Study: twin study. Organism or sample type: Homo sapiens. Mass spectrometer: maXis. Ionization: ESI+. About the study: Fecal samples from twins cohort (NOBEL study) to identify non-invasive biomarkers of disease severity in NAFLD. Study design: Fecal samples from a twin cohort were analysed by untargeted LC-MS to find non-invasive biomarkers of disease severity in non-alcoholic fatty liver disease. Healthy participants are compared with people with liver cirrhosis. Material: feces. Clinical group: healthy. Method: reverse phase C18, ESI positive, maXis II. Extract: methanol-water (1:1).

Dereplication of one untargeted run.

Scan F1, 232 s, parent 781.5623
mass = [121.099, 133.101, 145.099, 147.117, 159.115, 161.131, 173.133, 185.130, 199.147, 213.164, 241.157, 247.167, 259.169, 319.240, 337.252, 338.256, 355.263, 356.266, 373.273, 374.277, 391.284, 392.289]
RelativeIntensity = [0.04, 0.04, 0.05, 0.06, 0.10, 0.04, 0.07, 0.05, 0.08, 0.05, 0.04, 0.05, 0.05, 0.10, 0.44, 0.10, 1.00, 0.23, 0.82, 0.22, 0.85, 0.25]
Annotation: Ion formula C48H77O8+; adduct and structure open. Confidence 1.00.
Assigned peaks: m/z 391.284 C24H39O4+; m/z 373.273 C24H37O3+; m/z 355.263 C24H35O2+; m/z 337.252 C24H33O+; m/z 319.240 C24H31+; m/z 259.169 C17H23O2+; m/z 247.167 C16H23O2+; m/z 241.157 C17H21O+; m/z 213.164 C16H21+; m/z 199.147 C15H19+; m/z 185.130 C14H17+; m/z 161.131 C12H17+; m/z 159.115 C12H15+; m/z 147.117 C11H15+; m/z 145.099 C11H13+; m/z 133.101 C10H13+; m/z 121.099 C9H13+

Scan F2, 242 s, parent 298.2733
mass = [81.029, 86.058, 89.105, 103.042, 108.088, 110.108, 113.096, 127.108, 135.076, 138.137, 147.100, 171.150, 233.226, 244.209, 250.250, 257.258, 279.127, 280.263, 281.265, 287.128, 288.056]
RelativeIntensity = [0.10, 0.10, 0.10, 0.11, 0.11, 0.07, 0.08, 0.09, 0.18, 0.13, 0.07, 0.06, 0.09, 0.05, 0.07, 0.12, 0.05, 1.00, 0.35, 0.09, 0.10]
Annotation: Ion formula C18H36NO2+; adduct and structure open. Confidence 0.98.
Assigned peaks: m/z 280.263 C18H34NO+ (H2O lost); m/z 250.250 C17H32N+ (CH4O2 lost); m/z 233.226 C17H29+ (CH7NO2 lost); m/z 113.096 C7H13O+ (C11H23NO lost); m/z 86.058 C4H8NO+
Possible structures for C18H35NO2 [M+H]+ (probability): 10% 3-dehydrosphingosine, CCCCCCCCCCCCCC=CC(=O)C(N)CO; 90% other

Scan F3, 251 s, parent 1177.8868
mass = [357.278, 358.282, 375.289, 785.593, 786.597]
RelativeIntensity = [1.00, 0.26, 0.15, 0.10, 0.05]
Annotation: Not annotated.

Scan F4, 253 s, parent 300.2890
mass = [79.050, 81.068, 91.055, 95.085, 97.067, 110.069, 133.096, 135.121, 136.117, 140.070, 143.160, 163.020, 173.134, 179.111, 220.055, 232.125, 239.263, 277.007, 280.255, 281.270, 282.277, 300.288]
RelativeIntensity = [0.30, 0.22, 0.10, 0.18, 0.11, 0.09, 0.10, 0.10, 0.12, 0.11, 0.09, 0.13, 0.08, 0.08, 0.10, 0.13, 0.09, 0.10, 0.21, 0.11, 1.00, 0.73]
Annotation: Ion formula C18H38NO2+; adduct and structure open. Confidence 0.98.
Assigned peaks: m/z 300.288 C18H38NO2+ (precursor); m/z 282.277 C18H36NO+ (H2O lost); m/z 95.085 C7H11+; m/z 91.055 C7H7+; m/z 81.068 C6H9+

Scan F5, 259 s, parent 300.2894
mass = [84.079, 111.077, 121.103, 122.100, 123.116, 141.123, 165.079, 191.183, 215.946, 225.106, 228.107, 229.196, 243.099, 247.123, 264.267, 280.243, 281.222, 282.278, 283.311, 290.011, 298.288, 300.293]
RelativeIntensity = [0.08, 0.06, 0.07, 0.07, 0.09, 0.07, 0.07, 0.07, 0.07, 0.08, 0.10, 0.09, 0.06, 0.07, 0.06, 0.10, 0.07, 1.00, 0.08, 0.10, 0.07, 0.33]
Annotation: Ion formula C18H38NO2+; adduct and structure open. Confidence 0.99.
Assigned peaks: m/z 282.278 C18H36NO+ (H2O lost); m/z 264.267 C18H34N+ (2 H2O lost); m/z 123.116 C9H15+ (C9H23NO2 lost); m/z 84.079 C5H10N+

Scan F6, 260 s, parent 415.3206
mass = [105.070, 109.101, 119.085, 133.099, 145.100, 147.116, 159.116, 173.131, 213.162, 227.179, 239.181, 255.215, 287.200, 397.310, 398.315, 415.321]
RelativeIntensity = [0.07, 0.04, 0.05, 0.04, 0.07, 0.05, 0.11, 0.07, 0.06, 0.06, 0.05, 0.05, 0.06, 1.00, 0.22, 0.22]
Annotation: Ion formula C27H43O3+; adduct and structure open. Class: Steroids and steroid derivatives. Confidence 1.00.
Assigned peaks: m/z 415.321 C27H43O3+ (precursor); m/z 397.310 C27H41O2+ (H2O lost); m/z 287.200 C19H27O2+ (C8H16O lost); m/z 227.179 C17H23+ (C10H20O3 lost); m/z 213.162 C16H21+; m/z 173.131 C13H17+; m/z 159.116 C12H15+; m/z 147.116 C11H15+; m/z 145.100 C11H13+; m/z 133.099 C10H13+; m/z 119.085 C9H11+; m/z 109.101 C8H13+; m/z 105.070 C8H9+

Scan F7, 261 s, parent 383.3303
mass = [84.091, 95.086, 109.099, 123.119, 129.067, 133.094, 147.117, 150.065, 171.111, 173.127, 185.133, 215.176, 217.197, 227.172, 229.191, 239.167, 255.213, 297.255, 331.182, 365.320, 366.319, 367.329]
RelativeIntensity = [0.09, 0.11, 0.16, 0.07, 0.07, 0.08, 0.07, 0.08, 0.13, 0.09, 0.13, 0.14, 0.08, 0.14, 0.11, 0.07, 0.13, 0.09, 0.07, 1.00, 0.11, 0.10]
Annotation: Ion formula C27H43O+; adduct and structure open. Class: Steroids and steroid derivatives. Confidence 0.99.
Assigned peaks: m/z 365.320 C27H41+ (H2O lost); m/z 297.255 C22H33+ (C5H10O lost); m/z 109.099 C8H13+; m/z 95.086 C7H11+
Possible structures (probability): 27% 7-dehydrodesmosterol, CC(C)=CCCC(C)C1CCC2C3=CC=C4CC(O)CCC4(C)C3CCC21C as [M+H]+; 7% CC=C(C)CCC(C)C1CCC2C3=CC=C4CC(O)CCC4(C)C3CCC21C as [M+H]+; 6% CC(C)=CCCC(C)C1CC=C2C3=C(CCC21C)C1(C)CCC(O)CC1CC3 as [M+H]+; 5% cholesta-5,7-dien-3beta,25-diol, CC(CCCC(C)(C)O)C1CCC2C3=CC=C4CC(O)CCC4(C)C3CCC21C as [M+H-H2O]+; 55% other

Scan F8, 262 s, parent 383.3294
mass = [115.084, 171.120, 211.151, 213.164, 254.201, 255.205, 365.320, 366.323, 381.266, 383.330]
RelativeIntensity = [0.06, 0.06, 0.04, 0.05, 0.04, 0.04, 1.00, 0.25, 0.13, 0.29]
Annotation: Ion C27H43O+, likely [M+H]+ of C27H42O; structure open. Confidence 0.90.
Assigned peaks: m/z 383.330 C27H43O+ (precursor); m/z 365.320 C27H41+ (H2O lost); m/z 213.164 C16H21+ (C11H22O lost)
Possible structures (probability): 35% 7-dehydrodesmosterol, CC(C)=CCCC(C)C1CCC2C3=CC=C4CC(O)CCC4(C)C3CCC21C as [M+H]+; 10% cholesta-5,7-dien-3beta,25-diol, CC(CCCC(C)(C)O)C1CCC2C3=CC=C4CC(O)CCC4(C)C3CCC21C as [M+H-H2O]+; 10% CC(C)CCCC(C)C1CCC2C3=CC=C4CC(O)CCC4(C)C3=CCC21C as [M+H]+; 45% other

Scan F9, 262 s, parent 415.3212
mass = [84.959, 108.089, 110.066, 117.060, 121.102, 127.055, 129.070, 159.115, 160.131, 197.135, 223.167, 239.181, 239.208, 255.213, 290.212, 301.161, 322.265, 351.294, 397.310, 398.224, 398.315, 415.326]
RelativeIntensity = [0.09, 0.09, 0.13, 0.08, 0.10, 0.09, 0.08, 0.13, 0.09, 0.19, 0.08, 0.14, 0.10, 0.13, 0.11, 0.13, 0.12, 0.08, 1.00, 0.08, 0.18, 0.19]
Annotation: Ion formula C27H43O3+; adduct and structure open. Confidence 0.95.
Assigned peaks: m/z 397.310 C27H41O2+ (H2O lost); m/z 322.265 C24H34+•; m/z 223.167 C14H23O2+ (C13H20O lost); m/z 159.115 C12H15+; m/z 129.070 C10H9+

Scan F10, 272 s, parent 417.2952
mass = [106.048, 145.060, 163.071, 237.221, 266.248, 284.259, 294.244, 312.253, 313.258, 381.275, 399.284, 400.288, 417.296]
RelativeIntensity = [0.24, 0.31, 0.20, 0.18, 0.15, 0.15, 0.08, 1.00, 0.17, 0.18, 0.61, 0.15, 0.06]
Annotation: Ion C21H41N2O6+, likely [M+H]+ of C21H40N2O6; structure open. Confidence 0.99.
Assigned peaks: m/z 417.296 C21H41N2O6+ (precursor); m/z 399.284 C21H39N2O5+ (H2O lost); m/z 381.275 C21H37N2O4+ (2 H2O lost); m/z 312.253 C18H34NO3+ (C3H7NO3 lost); m/z 284.259 C17H34NO2+ (C4H7NO4 lost); m/z 266.248 C17H32NO+ (C4H9NO5 lost); m/z 237.221 C16H29O+ (C5H12N2O5 lost); m/z 163.071 C5H11N2O4+; m/z 145.060 C5H9N2O3+; m/z 106.048 C3H8NO3+
Possible structures for C21H40N2O6 [M+H]+ (probability): 20% CCCCCCCCCCCCCC(O)CC(=O)NCC(=O)NC(CO)C(=O)O (in silico); 4% CC(C)CCCCCCCCCCC(O)CC(=O)NCC(=O)NC(CO)C(=O)O (in silico); 76% other

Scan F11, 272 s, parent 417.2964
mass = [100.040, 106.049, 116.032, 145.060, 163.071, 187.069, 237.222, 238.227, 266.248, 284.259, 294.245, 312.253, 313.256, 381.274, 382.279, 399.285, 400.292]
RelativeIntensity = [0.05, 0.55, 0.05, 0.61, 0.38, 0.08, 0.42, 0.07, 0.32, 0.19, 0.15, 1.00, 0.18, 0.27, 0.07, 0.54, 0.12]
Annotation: Ion C21H41N2O6+, likely [M+H]+ of C21H40N2O6; structure open. Confidence 0.99.
Assigned peaks: m/z 399.285 C21H39N2O5+ (H2O lost); m/z 381.274 C21H37N2O4+ (2 H2O lost); m/z 312.253 C18H34NO3+ (C3H7NO3 lost); m/z 266.248 C17H32NO+ (C4H9NO5 lost); m/z 237.222 C16H29O+ (C5H12N2O5 lost); m/z 187.069 C7H11N2O4+; m/z 163.071 C5H11N2O4+; m/z 145.060 C5H9N2O3+; m/z 116.032 C4H6NO3+; m/z 106.049 C3H8NO3+
Possible structures for C21H40N2O6 [M+H]+ (probability): 20% CCCCCCCCCCCCCC(O)CC(=O)NCC(=O)NC(CO)C(=O)O (in silico); 4% CC(C)CCCCCCCCCCC(O)CC(=O)NCC(=O)NC(CO)C(=O)O (in silico); 76% other

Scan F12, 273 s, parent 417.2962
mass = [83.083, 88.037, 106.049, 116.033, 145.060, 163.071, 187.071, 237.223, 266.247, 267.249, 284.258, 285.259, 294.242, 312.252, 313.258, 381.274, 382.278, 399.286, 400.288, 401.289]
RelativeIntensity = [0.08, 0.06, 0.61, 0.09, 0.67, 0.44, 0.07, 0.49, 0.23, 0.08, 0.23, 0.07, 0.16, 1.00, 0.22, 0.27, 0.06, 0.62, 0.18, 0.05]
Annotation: Ion C21H41N2O6+, likely [M+H]+ of C21H40N2O6; structure open. Confidence 0.98.
Assigned peaks: m/z 381.274 C21H37N2O4+ (2 H2O lost); m/z 312.252 C18H34NO3+ (C3H7NO3 lost); m/z 294.242 C18H32NO2+ (C3H9NO4 lost); m/z 284.258 C17H34NO2+ (C4H7NO4 lost); m/z 266.247 C17H32NO+ (C4H9NO5 lost); m/z 187.071 C7H11N2O4+; m/z 163.071 C5H11N2O4+; m/z 145.060 C5H9N2O3+; m/z 116.033 C4H6NO3+; m/z 106.049 C3H8NO3+
Possible structures for C21H40N2O6 [M+H]+ (probability): 20% CCCCCCCCCCCCCC(O)CC(=O)NCC(=O)NC(CO)C(=O)O (in silico); 4% CC(C)CCCCCCCCCCC(O)CC(=O)NCC(=O)NC(CO)C(=O)O (in silico); 76% other

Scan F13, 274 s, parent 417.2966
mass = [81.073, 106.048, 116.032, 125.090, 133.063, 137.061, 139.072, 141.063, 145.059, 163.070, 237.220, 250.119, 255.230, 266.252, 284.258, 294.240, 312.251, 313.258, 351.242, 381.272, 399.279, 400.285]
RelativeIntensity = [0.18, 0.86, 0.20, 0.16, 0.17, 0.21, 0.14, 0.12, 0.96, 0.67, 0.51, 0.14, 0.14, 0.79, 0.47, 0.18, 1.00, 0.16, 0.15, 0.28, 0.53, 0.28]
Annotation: Ion C21H41N2O6+, likely [M+H]+ of C21H40N2O6; structure open. Confidence 0.93.
Assigned peaks: m/z 381.272 C21H37N2O4+ (2 H2O lost); m/z 312.251 C18H34NO3+ (C3H7NO3 lost); m/z 294.240 C18H32NO2+ (C3H9NO4 lost); m/z 284.258 C17H34NO2+ (C4H7NO4 lost); m/z 255.230 C16H31O2+ (C5H10N2O4 lost); m/z 237.220 C16H29O+ (C5H12N2O5 lost); m/z 163.070 C5H11N2O4+; m/z 145.059 C5H9N2O3+; m/z 139.072 C3H11N2O4+; m/z 133.063 C9H9O+
Possible structures for C21H40N2O6 [M+H]+ (probability): 20% CCCCCCCCCCCCCC(O)CC(=O)NCC(=O)NC(CO)C(=O)O (in silico); 4% CC(C)CCCCCCCCCCC(O)CC(=O)NCC(=O)NC(CO)C(=O)O (in silico); 76% other

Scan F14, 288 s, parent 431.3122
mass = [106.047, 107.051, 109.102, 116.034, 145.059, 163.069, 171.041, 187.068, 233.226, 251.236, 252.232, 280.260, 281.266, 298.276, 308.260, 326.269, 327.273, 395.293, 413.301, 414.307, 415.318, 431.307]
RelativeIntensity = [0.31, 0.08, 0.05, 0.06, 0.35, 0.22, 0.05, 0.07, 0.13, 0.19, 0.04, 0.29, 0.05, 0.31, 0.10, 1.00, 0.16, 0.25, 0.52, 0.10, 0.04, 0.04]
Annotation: Ion C22H43N2O6+, likely [M+H]+ of C22H42N2O6; structure open. Class: Carboxylic acids and derivatives. Confidence 0.98.
Assigned peaks: m/z 431.307 C22H43N2O6+ (precursor); m/z 413.301 C22H41N2O5+ (H2O lost); m/z 326.269 C19H36NO3+ (C3H7NO3 lost); m/z 280.260 C18H34NO+ (C4H9NO5 lost); m/z 252.232 C16H30NO+ (C6H13NO5 lost); m/z 251.236 C17H31O+ (C5H12N2O5 lost); m/z 233.226 C17H29+ (C5H14N2O6 lost); m/z 163.069 C5H11N2O4+; m/z 145.059 C5H9N2O3+; m/z 116.034 C4H6NO3+
Possible structures for C22H42N2O6 [M+H]+ (probability): 46% N-3-hydroxy-13-methyl-hexadecanoyl glycyl-serine, CC(C)CCCCCCCCCCCC(O)CC(=O)NCC(=O)NC(CO)C(=O)O; 4% CCCCCCCCCCCCCCC(O)CC(=O)NCC(=O)NC(CO)C(=O)O (in silico); 50% other

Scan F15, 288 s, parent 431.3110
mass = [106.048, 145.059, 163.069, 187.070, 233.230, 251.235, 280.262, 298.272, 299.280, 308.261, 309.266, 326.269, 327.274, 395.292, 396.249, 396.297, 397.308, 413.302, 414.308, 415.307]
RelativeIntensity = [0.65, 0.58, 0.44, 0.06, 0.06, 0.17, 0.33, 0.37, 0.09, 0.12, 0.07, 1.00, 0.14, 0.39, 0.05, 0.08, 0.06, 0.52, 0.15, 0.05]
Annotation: Ion C22H43N2O6+, likely [M+H]+ of C22H42N2O6; structure open. Confidence 0.99.
Assigned peaks: m/z 326.269 C19H36NO3+ (C3H7NO3 lost); m/z 298.272 C18H36NO2+ (C4H7NO4 lost); m/z 280.262 C18H34NO+ (C4H9NO5 lost); m/z 251.235 C17H31O+ (C5H12N2O5 lost); m/z 187.070 C7H11N2O4+; m/z 145.059 C5H9N2O3+
Possible structures for C22H42N2O6 [M+H]+ (probability): 46% N-3-hydroxy-13-methyl-hexadecanoyl glycyl-serine, CC(C)CCCCCCCCCCCC(O)CC(=O)NCC(=O)NC(CO)C(=O)O; 4% CCCCCCCCCCCCCCC(O)CC(=O)NCC(=O)NC(CO)C(=O)O (in silico); 50% other

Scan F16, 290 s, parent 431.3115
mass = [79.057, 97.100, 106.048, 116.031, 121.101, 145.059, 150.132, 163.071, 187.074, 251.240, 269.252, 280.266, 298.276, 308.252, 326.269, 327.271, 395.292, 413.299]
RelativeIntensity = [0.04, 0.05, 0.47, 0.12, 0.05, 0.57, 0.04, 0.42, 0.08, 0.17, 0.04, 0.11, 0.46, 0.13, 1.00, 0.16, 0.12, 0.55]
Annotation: Ion C22H43N2O6+, likely [M+H]+ of C22H42N2O6; structure open. Confidence 0.97.
Assigned peaks: m/z 413.299 C22H41N2O5+ (H2O lost); m/z 326.269 C19H36NO3+ (C3H7NO3 lost); m/z 187.074 C12H11O2+; m/z 163.071 C5H11N2O4+; m/z 145.059 C5H9N2O3+; m/z 121.101 C9H13+; m/z 106.048 C3H8NO3+; m/z 97.100 C7H13+
Possible structures for C22H42N2O6 [M+H]+ (probability): 46% N-3-hydroxy-13-methyl-hexadecanoyl glycyl-serine, CC(C)CCCCCCCCCCCC(O)CC(=O)NCC(=O)NC(CO)C(=O)O; 4% CCCCCCCCCCCCCCC(O)CC(=O)NCC(=O)NC(CO)C(=O)O (in silico); 50% other

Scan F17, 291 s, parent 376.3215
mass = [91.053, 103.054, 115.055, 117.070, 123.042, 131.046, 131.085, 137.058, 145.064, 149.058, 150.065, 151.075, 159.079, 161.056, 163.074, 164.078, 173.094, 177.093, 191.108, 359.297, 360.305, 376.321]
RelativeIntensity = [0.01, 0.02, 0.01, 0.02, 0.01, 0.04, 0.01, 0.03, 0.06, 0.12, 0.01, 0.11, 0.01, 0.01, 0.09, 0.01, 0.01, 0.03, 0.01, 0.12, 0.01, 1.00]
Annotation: Ion formula C24H42NO2+; adduct and structure open. Confidence 1.00.
Assigned peaks: m/z 376.321 C24H42NO2+ (precursor); m/z 173.094 C12H13O+; m/z 163.074 C10H11O2+; m/z 159.079 C11H11O+; m/z 151.075 C9H11O2+; m/z 149.058 C9H9O2+; m/z 145.064 C10H9O+; m/z 137.058 C8H9O2+; m/z 131.085 C10H11+; m/z 123.042 C7H7O2+; m/z 117.070 C9H9+; m/z 103.054 C8H7+; m/z 91.053 C7H7+

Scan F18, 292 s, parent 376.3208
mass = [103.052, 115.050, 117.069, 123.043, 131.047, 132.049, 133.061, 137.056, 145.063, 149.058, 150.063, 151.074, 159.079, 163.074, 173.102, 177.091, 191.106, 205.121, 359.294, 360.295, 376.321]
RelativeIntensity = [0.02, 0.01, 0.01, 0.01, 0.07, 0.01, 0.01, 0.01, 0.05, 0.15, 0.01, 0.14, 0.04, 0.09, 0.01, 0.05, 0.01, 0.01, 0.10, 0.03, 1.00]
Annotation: Ion formula C24H42NO2+; adduct and structure open. Class: Carboxylic acids and derivatives. Confidence 1.00.
Assigned peaks: m/z 376.321 C24H42NO2+ (precursor); m/z 359.294 C24H39O2+ (NH3 lost); m/z 205.121 C13H17O2+ (C11H25N lost); m/z 191.106 C12H15O2+ (C12H27N lost); m/z 177.091 C11H13O2+ (C13H29N lost); m/z 163.074 C10H11O2+; m/z 159.079 C11H11O+; m/z 151.074 C9H11O2+; m/z 149.058 C9H9O2+; m/z 131.047 C9H7O+; m/z 123.043 C7H7O2+; m/z 117.069 C9H9+

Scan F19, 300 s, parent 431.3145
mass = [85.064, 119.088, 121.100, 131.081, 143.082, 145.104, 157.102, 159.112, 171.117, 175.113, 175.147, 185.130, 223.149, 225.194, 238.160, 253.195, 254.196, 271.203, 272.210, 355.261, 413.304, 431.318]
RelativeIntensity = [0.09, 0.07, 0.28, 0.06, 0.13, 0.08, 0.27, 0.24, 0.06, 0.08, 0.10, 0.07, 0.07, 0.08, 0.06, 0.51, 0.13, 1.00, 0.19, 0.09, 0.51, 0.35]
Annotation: Ion C27H43O4+, likely [M+H]+ of C27H42O4; structure open. Class: Steroids and steroid derivatives. Confidence 0.94.
Assigned peaks: m/z 431.318 C27H43O4+ (precursor); m/z 413.304 C27H41O3+ (H2O lost); m/z 355.261 C24H35O2+ (C3H8O2 lost); m/z 272.210 C19H28O+•; m/z 271.203 C19H27O+ (C8H16O3 lost); m/z 253.195 C19H25+ (C8H18O4 lost); m/z 185.130 C14H17+; m/z 175.147 C13H19+; m/z 171.117 C13H15+; m/z 121.100 C9H13+; m/z 85.064 C5H9O+

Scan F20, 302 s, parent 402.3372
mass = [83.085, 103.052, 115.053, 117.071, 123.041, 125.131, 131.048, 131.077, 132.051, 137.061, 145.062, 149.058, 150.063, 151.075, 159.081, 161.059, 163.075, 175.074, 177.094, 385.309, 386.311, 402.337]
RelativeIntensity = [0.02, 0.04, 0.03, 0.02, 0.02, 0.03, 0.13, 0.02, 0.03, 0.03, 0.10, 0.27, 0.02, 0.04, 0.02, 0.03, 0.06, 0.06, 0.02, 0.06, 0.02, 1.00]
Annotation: Ion formula C26H44NO2+; adduct and structure open. Confidence 0.99.
Assigned peaks: m/z 402.337 C26H44NO2+ (precursor); m/z 385.309 C26H41O2+ (NH3 lost); m/z 175.074 C11H11O2+; m/z 163.075 C10H11O2+; m/z 161.059 C10H9O2+; m/z 151.075 C9H11O2+; m/z 149.058 C9H9O2+; m/z 131.048 C9H7O+; m/z 125.131 C9H17+; m/z 115.053 C9H7+; m/z 103.052 C8H7+; m/z 83.085 C6H11+

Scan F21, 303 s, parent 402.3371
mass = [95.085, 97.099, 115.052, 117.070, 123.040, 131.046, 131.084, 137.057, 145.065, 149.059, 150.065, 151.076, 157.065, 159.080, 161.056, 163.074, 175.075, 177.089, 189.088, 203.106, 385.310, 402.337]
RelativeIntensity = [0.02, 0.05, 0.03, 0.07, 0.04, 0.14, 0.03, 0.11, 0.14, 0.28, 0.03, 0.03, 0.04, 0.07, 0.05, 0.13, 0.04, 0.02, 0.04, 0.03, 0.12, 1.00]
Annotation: Ion formula C26H44NO2+; adduct and structure open. Confidence 0.99.
Assigned peaks: m/z 402.337 C26H44NO2+ (precursor); m/z 385.310 C26H41O2+ (NH3 lost); m/z 203.106 C13H15O2+ (C13H29N lost); m/z 177.089 C11H13O2+; m/z 175.075 C11H11O2+; m/z 163.074 C10H11O2+; m/z 159.080 C11H11O+; m/z 157.065 C11H9O+; m/z 149.059 C9H9O2+; m/z 145.065 C10H9O+; m/z 131.084 C10H11+; m/z 117.070 C9H9+; m/z 115.052 C9H7+; m/z 95.085 C7H11+

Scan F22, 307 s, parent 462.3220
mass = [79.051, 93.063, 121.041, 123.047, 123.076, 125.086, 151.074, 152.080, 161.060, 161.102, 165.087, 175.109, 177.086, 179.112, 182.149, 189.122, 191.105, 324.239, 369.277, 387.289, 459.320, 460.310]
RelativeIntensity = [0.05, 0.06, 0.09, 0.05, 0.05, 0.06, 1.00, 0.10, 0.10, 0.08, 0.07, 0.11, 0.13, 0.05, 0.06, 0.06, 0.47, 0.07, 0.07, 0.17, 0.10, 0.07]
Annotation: Ion formula C27H44NO5+; adduct and structure open. Confidence 0.91.
Assigned peaks: m/z 387.289 C25H39O3+ (C2H5NO2 lost); m/z 369.277 C25H37O2+ (C2H7NO3 lost); m/z 191.105 C12H15O2+; m/z 151.074 C9H11O2+

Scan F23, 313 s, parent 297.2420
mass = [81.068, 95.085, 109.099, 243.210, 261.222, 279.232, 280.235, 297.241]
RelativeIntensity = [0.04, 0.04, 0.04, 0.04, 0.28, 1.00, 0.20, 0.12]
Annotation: Ion C18H33O3+, likely [M+H]+ of C18H32O3; structure open. Confidence 0.91.
Assigned peaks: m/z 297.241 C18H33O3+ (precursor); m/z 279.232 C18H31O2+ (H2O lost); m/z 261.222 C18H29O+ (2 H2O lost); m/z 243.210 C18H27+ (3 H2O lost); m/z 95.085 C7H11+

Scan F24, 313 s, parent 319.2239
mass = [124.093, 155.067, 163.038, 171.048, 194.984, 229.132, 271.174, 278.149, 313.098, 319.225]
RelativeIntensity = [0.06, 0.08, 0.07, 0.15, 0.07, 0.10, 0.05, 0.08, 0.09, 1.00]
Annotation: Unassigned.

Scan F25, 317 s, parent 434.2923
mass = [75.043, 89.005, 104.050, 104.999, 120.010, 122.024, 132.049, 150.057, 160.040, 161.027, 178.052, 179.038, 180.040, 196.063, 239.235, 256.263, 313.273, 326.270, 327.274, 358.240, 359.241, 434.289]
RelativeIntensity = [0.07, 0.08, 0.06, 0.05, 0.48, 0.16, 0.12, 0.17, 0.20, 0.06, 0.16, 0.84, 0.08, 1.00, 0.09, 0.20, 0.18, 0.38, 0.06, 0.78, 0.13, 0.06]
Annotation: Ion C22H44NO5S+, likely [M+H]+ of C22H43NO5S; structure open. Confidence 0.96.
Assigned peaks: m/z 434.289 C22H44NO5S+ (precursor); m/z 358.240 C19H36NO3S+ (C3H8O2 lost); m/z 313.273 C19H37O3+ (C3H7NO2S lost); m/z 256.263 C16H34NO+ (C6H10O4S lost); m/z 239.235 C16H31O+ (C6H13NO4S lost); m/z 196.063 C6H14NO4S+; m/z 179.038 C9H9NOS+•; m/z 178.052 C6H12NO3S+; m/z 150.057 C5H12NO2S+; m/z 120.010 C3H6NO2S+; m/z 104.999 C3H5O2S+; m/z 89.005 C3H5OS+; m/z 75.043 C3H7O2+
Possible structures for C22H43NO5S [M+H]+ (probability): 50% CCCCCCCCCCCCCCCC(=O)NC(CSCC(O)CO)C(=O)O; 9% CCCCCCCCCCCCCCCC(=O)NC(CSC(CO)CO)C(=O)O; 41% other
